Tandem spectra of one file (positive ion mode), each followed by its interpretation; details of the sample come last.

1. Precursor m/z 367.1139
{"ms2": [[230.0818,21,"C13H12NO3+ (loss of C3H7NO5)"],[303.0959,20,"C12H17NO8+•"],[321.1079,40,"C15H17N2O6+ (loss of CH2O2)"],[331.0911,32],[331.1288,18],[332.1198,20],[349.1029,87,"C16H17N2O7+ (loss of H2O)"],[349.1404,44],[350.1338,37],[367.1131,100,"C16H19N2O8+ (precursor)"]]}
What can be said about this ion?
Ion formula C16H19N2O8+; adduct and structure open. Confidence 0.94. tR 73 s.

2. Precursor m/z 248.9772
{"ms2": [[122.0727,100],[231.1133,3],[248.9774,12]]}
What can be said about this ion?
Unassigned. tR 76 s.

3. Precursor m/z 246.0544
{"ms2": [[95.0603,18,"C5H7N2+ (loss of C3H5NO4S)"],[111.0552,14,"C5H7N2O+ (loss of C3H5NO3S)"],[125.0594,5,"C7H9O2+ (loss of CH3N3O2S)"],[138.1025,27,"C7H12N3+ (loss of CO4S)"],[152.0821,6,"C7H10N3O+ (loss of CH2O3S)"],[183.1007,7],[200.0490,55,"C7H10N3O2S+ (loss of CH2O2)"],[211.0965,8],[228.0861,6],[246.0545,100,"C8H12N3O4S+ (precursor)"]]}
What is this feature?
Ion formula probably C8H12N3O4S+. Confidence 0.89. tR 88 s.

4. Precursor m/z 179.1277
{"ms2": [[89.0598,100,"C4H9O2+ (loss of C4H10O2)"],[103.0754,48,"C5H11O2+ (loss of C3H8O2)"],[117.0910,66,"C6H13O2+ (loss of C2H6O2)"],[133.0859,14,"C6H13O3+ (loss of C2H6O)"]]}
Which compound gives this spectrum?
Ion formula C8H19O4+; adduct and structure open. Class: Organooxygen compounds. Confidence 1.00. tR 173 s.

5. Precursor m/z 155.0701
{"ms2": [[83.0493,22,"C5H7O+ (loss of C3H4O2)"],[95.0492,16,"C6H7O+ (loss of C2H4O2)"],[95.0855,59],[99.0441,37,"C5H7O2+ (loss of C3H4O)"],[109.1012,39],[111.0441,14,"C6H7O2+ (loss of C2H4O)"],[113.0597,20,"C6H9O2+ (loss of C2H2O)"],[137.0598,21,"C8H9O2+ (loss of H2O)"],[137.0961,17],[155.0704,100,"C8H11O3+ (precursor)"]]}
Which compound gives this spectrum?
Ion formula C8H11O3+; adduct and structure open. May be an in-source fragment. Confidence 0.99. tR 215 s.

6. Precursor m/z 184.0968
{"ms2": [[95.0856,3],[110.0602,6,"C6H8NO+ (loss of C3H6O2)"],[122.0965,3],[124.0757,100,"C7H10NO+ (loss of C2H4O2)"],[138.0912,25,"C8H12NO+ (loss of CH2O2)"],[166.0859,27,"C9H12NO2+ (loss of H2O)"],[184.0968,54,"C9H14NO3+ (precursor)"]]}
Best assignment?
Ion C9H14NO3+, likely [M+H]+ of C9H13NO3; structure open. Confidence 0.90. tR 248 s.
Candidates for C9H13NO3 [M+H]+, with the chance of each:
  CC1(C)OC(=O)C2C(=O)NCCC21 (0.07)
  O=C(O)CC12CCCN1C(=O)CC2 (in silico) (0.04)
  none of these (0.89)

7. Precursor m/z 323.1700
{"ms2": [[83.0493,6,"C5H7O+"],[89.0598,4],[101.0598,5,"C5H9O2+"],[111.0441,30,"C6H7O2+"],[129.0546,10,"C6H9O3+ (loss of C8H18O5)"],[155.0703,51,"C8H11O3+ (loss of C6H16O5)"],[173.0810,62,"C8H13O4+ (loss of C6H14O4)"],[199.0963,8],[217.1072,100,"C10H17O5+ (loss of C4H10O3)"],[261.1335,7,"C12H21O6+ (loss of C2H6O2)"]]}
Best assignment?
Ion formula C14H27O8+; adduct and structure open. Class: Fatty Acyls. Confidence 0.98. tR 256 s.

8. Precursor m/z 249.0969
{"ms2": [[97.0648,4,"C6H9O+ (loss of C4H8O6)"],[105.0182,9,"C3H5O4+ (loss of C7H12O3)"],[115.0389,4],[115.0753,12,"C6H11O2+ (loss of C4H6O5)"],[129.0182,15,"C5H5O4+ (loss of C5H12O3)"],[133.0495,20,"C5H9O4+ (loss of C5H8O3)"],[139.0026,3],[157.0496,100,"C7H9O4+ (loss of C3H8O3)"]]}
Annotation?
Ion C10H17O7+, likely [M+H]+ of C10H16O7; structure open. Confidence 1.00. tR 280 s.
Candidates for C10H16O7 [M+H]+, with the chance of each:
  5-ethoxy-3-ethoxycarbonyl-3-hydroxy-5-oxopentanoic acid, CCOC(=O)CC(O)(CC(=O)O)C(=O)OCC (0.19)
  CCOC(=O)CC(O)(CC(=O)OCC)C(=O)O (0.16)
  none of these (0.65)

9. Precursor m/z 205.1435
{"ms2": [[85.0650,15,"C5H9O+ (loss of C5H12O3)"],[87.0442,66,"C4H7O2+ (loss of C6H14O2)"],[89.0598,26,"C4H9O2+ (loss of C6H12O2)"],[103.0754,100,"C5H11O2+ (loss of C5H10O2)"],[129.0911,6,"C7H13O2+ (loss of C3H8O2)"],[133.0860,6,"C6H13O3+ (loss of C4H8O)"],[145.1012,4],[163.1118,4]]}
What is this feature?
Ion formula C10H21O4+; adduct and structure open. Confidence 1.00. tR 297 s.

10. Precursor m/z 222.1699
{"ms2": [[85.0649,9,"C5H9O+ (loss of C5H15NO3)"],[87.0442,34,"C4H7O2+ (loss of C6H17NO2)"],[89.0598,17,"C4H9O2+ (loss of C6H15NO2)"],[101.0598,5,"C5H9O2+ (loss of C5H15NO2)"],[103.0754,100,"C5H11O2+ (loss of C5H13NO2)"],[129.0910,14,"C7H13O2+ (loss of C3H11NO2)"],[133.0860,12,"C6H13O3+ (loss of C4H11NO)"],[144.0808,6],[147.1016,16,"C7H15O3+ (loss of C3H9NO)"],[205.1435,9,"C10H21O4+ (loss of NH3)"]]}
Which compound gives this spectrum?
Ion formula C10H24NO4+; adduct and structure open. Confidence 0.99. tR 303 s.

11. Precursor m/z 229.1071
{"ms2": [[79.0544,5,"C6H7+ (loss of C5H10O5)"],[81.0700,20,"C6H9+ (loss of C5H8O5)"],[109.0649,100,"C7H9O+ (loss of C4H8O4)"],[111.0441,10,"C6H7O2+ (loss of C5H10O3)"],[123.0805,21,"C8H11O+ (loss of C3H6O4)"],[127.0754,4,"C7H11O2+ (loss of C4H6O3)"],[135.0805,4,"C9H11O+ (loss of C2H6O4)"],[141.0910,4,"C8H13O2+ (loss of C3H4O3)"],[169.0860,44,"C9H13O3+ (loss of C2H4O2)"],[193.1225,3]]}
What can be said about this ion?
Ion C11H17O5+, likely [M+H]+ of C11H16O5; structure open. Confidence 0.95. tR 323 s.

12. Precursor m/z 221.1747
{"ms2": [[87.0805,100,"C5H11O+ (loss of C6H14O3)"],[119.0856,5,"C9H11+ (loss of C2H14O4)"],[121.1013,5,"C9H13+ (loss of C2H12O4)"],[133.1012,5,"C10H13+ (loss of CH12O4)"],[145.1223,9,"C8H17O2+ (loss of C3H8O2)"],[161.0962,7],[175.1118,7],[179.1066,5],[203.0696,5],[203.1063,10]]}
What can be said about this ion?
Ion C11H25O4+, likely [M+H]+ of C11H24O4; structure open. Class: Organooxygen compounds. Confidence 0.98. tR 338 s.

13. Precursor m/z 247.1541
{"ms2": [[83.0857,6,"C6H11+ (loss of C6H12O5)"],[101.0597,5,"C5H9O2+ (loss of C7H14O3)"],[108.0889,6],[113.0598,100,"C6H9O2+ (loss of C6H14O3)"],[124.0870,16],[124.1202,11],[131.0703,47,"C6H11O3+ (loss of C6H12O2)"],[187.1118,13],[189.1122,8,"C9H17O4+ (loss of C3H6O)"],[229.1228,6]]}
What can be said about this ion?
Ion C12H23O5+, likely [M+H]+ of C12H22O5; structure open. Confidence 0.90. tR 350 s.

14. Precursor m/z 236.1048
{"ms2": [[95.0855,6,"C7H11+ (loss of C4H8KNO2)"],[99.0441,14,"C5H7O2+ (loss of C6H12KN)"],[119.0856,23,"C9H11+ (loss of C2H8KNO2)"],[123.0804,38,"C8H11O+ (loss of C3H8KNO)"],[147.0804,17,"C10H11O+ (loss of CH8KNO)"],[155.1066,8,"C9H15O2+ (loss of C2H4KN)"],[165.0911,53,"C10H13O2+ (loss of CH6KN)"],[183.1016,100],[201.0676,22,"C11H14KO+ (loss of H2O + NH3)"],[219.0784,23,"C11H16KO2+ (loss of NH3)"]]}
Annotation?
Ion formula C11H19KNO2+; adduct and structure open. This ion alone may not settle the call. Confidence 0.97. tR 354 s.

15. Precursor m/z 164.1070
{"ms2": [[91.0541,2],[93.0698,10,"C7H9+ (loss of C3H5NO)"],[109.0647,3,"C7H9O+ (loss of C3H5N)"],[119.0491,68,"C8H7O+ (loss of C2H7N)"],[164.1069,100,"C10H14NO+ (precursor)"]]}
Best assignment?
Ion formula C10H14NO+; adduct and structure open. Class: Benzene and substituted derivatives. Confidence 1.00. tR 356 s.

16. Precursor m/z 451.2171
{"ms2": [[83.0493,10,"C5H7O+"],[89.0598,14,"C4H9O2+"],[111.0441,30,"C6H7O2+"],[129.0545,11,"C6H9O3+"],[155.0703,94,"C8H11O3+"],[173.0809,95,"C8H13O4+"],[217.1071,100,"C10H17O5+"],[261.1333,12,"C12H21O6+ (loss of C8H14O5)"],[389.1814,9,"C18H29O9+ (loss of C2H6O2)"],[433.2078,28,"C20H33O10+ (loss of H2O)"]]}
What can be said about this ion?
Ion formula C20H35O11+; adduct and structure open. Class: Carboxylic acids and derivatives. Confidence 1.00. tR 363 s.

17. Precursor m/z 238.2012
{"ms2": [[83.0857,4],[89.0598,100,"C4H9O2+ (loss of C7H19NO2)"],[101.0962,11,"C6H13O+ (loss of C5H15NO3)"],[103.0754,4,"C5H11O2+ (loss of C6H17NO2)"],[105.0699,4],[119.0855,9,"C9H11+ (loss of C2H17NO4)"],[131.1068,11],[145.1224,35,"C8H17O2+ (loss of C3H11NO2)"],[203.1640,6,"C11H23O3+ (loss of H2O + NH3)"],[221.1749,16,"C11H25O4+ (loss of NH3)"]]}
What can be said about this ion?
Ion C11H28NO4+, likely [M+NH4]+ of C11H24O4; structure open. Class: Organooxygen compounds. Confidence 0.99. tR 371 s.
Candidates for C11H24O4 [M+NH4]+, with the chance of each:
  1-[2-(2-butoxyethoxy)ethoxy]propan-2-ol, CCCCOCCOCCOCC(C)O (0.29)
  3-[2-(2-butoxyethoxy)ethoxy]propan-1-ol, CCCCOCCOCCOCCCO (0.09)
  none of these (0.62)

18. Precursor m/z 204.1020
{"ms2": [[161.0833,3],[162.0911,3,"C10H12NO+ (loss of C2H2O)"],[172.0757,16,"C11H10NO+ (loss of CH4O)"],[173.0835,4],[174.1041,4],[176.1067,3,"C11H14NO+ (loss of CO)"],[186.0911,2,"C12H12NO+ (loss of H2O)"],[187.0992,46,"C12H13NO+•"],[189.0784,35,"C11H11NO2+•"],[204.1019,100,"C12H14NO2+ (precursor)"]]}
Best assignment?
Ion formula C12H14NO2+; adduct and structure open. Confidence 0.99. tR 391 s.

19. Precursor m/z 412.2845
{"ms2": [[110.0965,9,"C7H12N+"],[137.0962,4,"C9H13O+"],[258.1854,38,"C17H24NO+ (loss of C9H14O2)"],[270.1854,15,"C18H24NO+ (loss of C8H14O2)"],[288.1958,4,"C18H26NO2+ (loss of C8H12O)"],[331.1540,4],[377.1591,7],[394.2742,10,"C26H36NO2+ (loss of H2O)"],[395.1686,4],[412.2849,100,"C26H38NO3+ (precursor)"]]}
What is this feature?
Ion formula C26H38NO3+; adduct and structure open. Confidence 0.97. tR 399 s.

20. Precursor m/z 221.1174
{"ms2": [[85.0286,26],[125.0962,40],[133.1012,31,"C10H13+ (loss of C3H4O3)"],[161.0962,100,"C11H13O+ (loss of C2H4O2)"],[163.1118,51,"C11H15O+ (loss of C2H2O2)"],[165.0547,36,"C9H9O3+ (loss of C4H8)"],[179.1068,26,"C11H15O2+ (loss of C2H2O)"],[203.1066,53,"C13H15O2+ (loss of H2O)"],[203.1431,41],[221.1174,35,"C13H17O3+ (precursor)"]]}
What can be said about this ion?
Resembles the [M+H]+ spectrum of Eremofortin B (CC(C)=C1CC2(C)C(=CC1=O)C1OC1C(O)C2C, m/z 249.1485); the precursor differs by -C2H4. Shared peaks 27, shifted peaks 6. So [M+H]+ of C13H16O3. The link is tentative. tR 404 s.

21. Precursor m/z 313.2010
{"ms2": [[83.0493,23,"C5H7O+"],[93.0699,11,"C7H9+"],[95.0855,18,"C7H11+"],[97.0648,40,"C6H9O+"],[99.0440,14,"C5H7O2+"],[109.0648,12,"C7H9O+"],[127.0753,12,"C7H11O2+ (loss of C10H18O3)"],[137.0961,18,"C9H13O+ (loss of C8H16O4)"],[139.1117,71,"C9H15O+ (loss of C8H14O4)"],[155.1066,100,"C9H15O2+ (loss of C8H14O3)"]]}
Best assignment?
Ion formula C17H29O5+; adduct and structure open. Confidence 0.99. tR 405 s.

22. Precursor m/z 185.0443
{"ms2": [[107.0856,4],[111.0077,40,"C5H3O3+ (loss of C3H6O2)"],[121.1011,4],[129.0183,10,"C5H5O4+ (loss of C3H4O)"],[139.0026,100],[144.1384,4],[157.0133,26,"C6H5O5+ (loss of C2H4)"]]}
Annotation?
Ion formula C8H9O5+; adduct and structure open. Confidence 1.00. tR 420 s.
Candidates, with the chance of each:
  3-ethoxycarbonylpent-2-enedioic acid, CCOC(=O)C(=CC(=O)O)CC(=O)O as [M+H-H2O]+ (0.25)
  ethyl 2-(2,5-dioxofuran-3-yl)acetate, CCOC(=O)CC1=CC(=O)OC1=O as [M+H]+ (0.18)
  Ethyl aconitate, CCOC(=O)C=C(CC(=O)O)C(=O)O as [M+H-H2O]+ (0.13)
  ethyl (2E)-2-(4-hydroxy-5-oxofuran-2-ylidene)acetate, CCOC(=O)C=C1C=C(O)C(=O)O1 as [M+H]+ (0.04)
  none of these (0.40)

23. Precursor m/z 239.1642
{"ms2": [[95.0492,93,"C6H7O+ (loss of C8H16O2)"],[105.0336,96],[113.0597,100,"C6H9O2+ (loss of C8H14O)"],[119.0856,21,"C9H11+ (loss of C5H12O3)"],[121.1012,45,"C9H13+ (loss of C5H10O3)"],[123.0805,71,"C8H11O+ (loss of C6H12O2)"],[145.1012,22,"C11H13+ (loss of C3H10O3)"],[163.0755,88],[203.1432,22,"C14H19O+ (loss of 2 H2O)"],[221.1537,36,"C14H21O2+ (loss of H2O)"]]}
Identity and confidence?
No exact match. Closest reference: 7-methylidene-10-oxo-4-propan-2-ylundec-5-enoic acid, C=C(C=CC(CCC(=O)O)C(C)C)CCC(C)=O ([M+H]+ 253.1798), shifted by -14.0157 (-CH2). 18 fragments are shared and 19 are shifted. Formula C14H22O3, [M+H]+. The link is tentative. tR 441 s.

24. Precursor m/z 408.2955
{"ms2": [[85.0649,56,"C5H9O+"],[89.0598,18,"C4H9O2+"],[107.0856,21,"C8H11+"],[109.0649,16,"C7H9O+"],[121.1012,28,"C9H13+"],[139.1118,12,"C9H15O+"],[149.0962,21,"C10H13O+"],[151.0965,14,"C6H15O4+"],[167.1067,100,"C10H15O2+"],[207.1592,49,"C10H23O4+"]]}
What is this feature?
Ion C20H42NO7+, likely [M+NH4]+ of C20H38O7; structure open. Confidence 0.99. tR 461 s.

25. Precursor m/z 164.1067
{"ms2": [[91.0540,2],[93.0700,8,"C7H9+ (loss of C3H5NO)"],[105.0335,18,"C7H5O+ (loss of C3H9N)"],[106.0369,36],[109.0647,3],[119.0492,70,"C8H7O+ (loss of C2H7N)"],[164.1071,100,"C10H14NO+ (precursor)"]]}
What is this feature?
Ion formula C10H14NO+; adduct and structure open. Class: Benzene and substituted derivatives. Confidence 1.00. tR 475 s.

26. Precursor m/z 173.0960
{"ms2": [[100.1121,6],[109.1013,5],[110.1046,5],[131.0856,6,"C10H11+ (loss of C2H2O)"],[145.0648,3,"C10H9O+ (loss of C2H4)"],[145.1013,16,"C11H13+ (loss of CO)"],[155.0854,5,"C12H11+ (loss of H2O)"],[158.0727,11,"C11H10O+•"],[158.1088,4],[173.0962,100,"C12H13O+ (precursor)"]]}
Identity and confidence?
Ion formula C12H13O+; adduct and structure open. Confidence 0.99. tR 483 s.

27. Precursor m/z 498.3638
{"ms2": [[95.0492,6,"C6H7O+"],[97.0649,24,"C6H9O+"],[99.0441,5,"C5H7O2+"],[107.0855,6,"C8H11+"],[115.0754,100,"C6H11O2+"],[117.0910,79,"C6H13O2+"],[173.1172,8,"C9H17O3+"],[175.1330,34,"C9H19O3+"],[220.9458,27],[233.1749,12,"C12H25O4+"]]}
Identity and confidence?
Ion C24H52NO9+, likely [M+NH4]+ of C24H48O9; structure open. Confidence 0.92. tR 490 s.

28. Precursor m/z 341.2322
{"ms2": [[81.0701,22,"C6H9+"],[93.0699,30,"C7H9+"],[95.0855,29,"C7H11+"],[97.0648,89,"C6H9O+"],[99.0805,31,"C6H11O+"],[107.0856,24,"C8H11+"],[147.1167,20,"C11H15+ (loss of C8H18O5)"],[155.1066,21,"C9H15O2+ (loss of C10H18O3)"],[165.1275,27,"C11H17O+ (loss of C8H16O4)"],[183.1381,100,"C11H19O2+ (loss of C8H14O3)"]]}
What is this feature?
Ion formula probably C19H33O5+. Confidence 0.81. tR 495 s.

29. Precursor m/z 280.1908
{"ms2": [[95.0856,10,"C7H11+ (loss of C9H15NO3)"],[109.1013,16,"C8H13+ (loss of C8H13NO3)"],[119.0857,22,"C9H11+ (loss of C7H15NO3)"],[126.0915,60,"C7H12NO+ (loss of C9H14O2)"],[129.0912,11,"C7H13O2+ (loss of C9H13NO)"],[137.0962,100,"C9H13O+ (loss of C7H13NO2)"],[138.0914,37,"C8H12NO+ (loss of C8H14O2)"],[164.1071,10,"C10H14NO+ (loss of C6H12O2)"],[244.1695,13,"C16H22NO+ (loss of 2 H2O)"],[262.1802,87,"C16H24NO2+ (loss of H2O)"]]}
Best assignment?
Ion formula C16H26NO3+; adduct and structure open. Confidence 0.99. tR 505 s.

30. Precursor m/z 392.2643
{"ms2": [[89.0598,31,"C4H9O2+"],[123.0805,15,"C8H11O+"],[125.0598,30,"C7H9O2+"],[133.0648,21,"C9H9O+"],[133.0858,16,"C6H13O3+"],[149.0235,16,"C8H5O3+"],[151.0755,92,"C9H11O2+"],[151.0956,26,"C6H15O4+"],[169.0860,85,"C9H13O3+"],[207.1592,100,"C10H23O4+ (loss of C9H15NO3)"]]}
Best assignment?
Ion C19H38NO7+, likely [M+NH4]+ of C19H34O7; structure open. Confidence 0.97. tR 511 s.

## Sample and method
Source given for the study: environmental samples
Mass spectrometer: Q Exactive
Preparation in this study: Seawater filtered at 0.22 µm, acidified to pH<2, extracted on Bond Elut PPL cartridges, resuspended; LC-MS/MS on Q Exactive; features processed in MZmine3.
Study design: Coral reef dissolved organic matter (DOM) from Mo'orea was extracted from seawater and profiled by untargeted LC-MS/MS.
Method: Q Exactive LC-MS/MS, PPL extract
Material: seawater DOM (PPL extract)
Setting: coral reef, Mo'orea
Dataset: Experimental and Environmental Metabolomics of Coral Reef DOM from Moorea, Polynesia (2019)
